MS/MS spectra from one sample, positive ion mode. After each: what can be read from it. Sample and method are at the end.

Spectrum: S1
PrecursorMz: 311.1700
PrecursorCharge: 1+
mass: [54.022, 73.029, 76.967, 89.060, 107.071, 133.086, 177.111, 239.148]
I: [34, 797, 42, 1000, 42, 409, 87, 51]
ion: [null, "C3H5O2+", null, "C4H9O2+", "C4H11O3+", "C6H13O3+ loss of C7H14O5", "C8H17O4+ loss of C5H10O4", "C10H23O6+ loss of C3H4O2"]
Interpretation: Ion C13H27O8+, likely [M+H]+ of C13H26O8; structure open. Likely class: Carboxylic acids and derivatives. (p = 0.98). Eluted at 0.1 min.
Chance of each structure for C13H26O8 [M+H]+: 0.58 O=COCCOCCOCCOCCOCCOCCO; 0.03 O=C(O)CCOCCOCCOCCOCCOCCO; 0.39 other

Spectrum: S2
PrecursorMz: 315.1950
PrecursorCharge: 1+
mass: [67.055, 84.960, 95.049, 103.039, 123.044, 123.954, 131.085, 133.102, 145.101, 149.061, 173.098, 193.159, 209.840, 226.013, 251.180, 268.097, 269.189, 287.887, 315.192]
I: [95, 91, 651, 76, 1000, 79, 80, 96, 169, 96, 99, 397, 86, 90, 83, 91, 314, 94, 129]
ion: ["C5H7+", null, "C6H7O+", "C4H7O3+", "C7H7O2+ loss of C13H20O", null, "C10H11+ loss of C10H16O3", null, "C11H13+ loss of C9H14O3", "C9H9O2+ loss of C11H18O", null, "C13H21O+ loss of C7H6O2", null, null, "C19H23+ loss of CH2O2 + H2O", null, "C19H25O+ loss of CH2O2", null, "C20H27O3+ precursor"]
Interpretation: Composition C20H27O3+; not identified further. (p = 1.00). Eluted at 0.1 min.

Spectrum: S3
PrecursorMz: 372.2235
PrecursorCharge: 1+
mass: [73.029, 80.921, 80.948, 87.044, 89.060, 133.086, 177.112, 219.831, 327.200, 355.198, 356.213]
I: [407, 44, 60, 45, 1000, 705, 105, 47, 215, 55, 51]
ion: ["C3H5O2+", null, null, "C4H7O2+", "C4H9O2+", "C6H13O3+", "C8H17O4+ loss of C7H17NO5", null, "C14H31O8+ loss of CH3NO", "C15H31O9+ loss of NH3", null]
Interpretation: Ion C15H34NO9+, likely [M+NH4]+ of C15H30O9; structure open. Likely class: Carboxylic acids and derivatives. (p = 0.99). Eluted at 0.1 min.
Chance of each structure for C15H30O9 [M+NH4]+: 0.22 O=COCCOCCOCCOCCOCCOCCOCCO (in silico); 0.05 O=C(O)CCOCCOCCOCCOCCOCCOCCO; 0.73 other

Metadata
Source given for the study: environmental samples
Acquired on: Q Exactive
Preparation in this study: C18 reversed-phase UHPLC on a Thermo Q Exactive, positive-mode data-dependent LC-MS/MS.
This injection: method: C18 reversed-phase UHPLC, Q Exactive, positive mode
Dataset: EMP 500 Metabolomics
Accession: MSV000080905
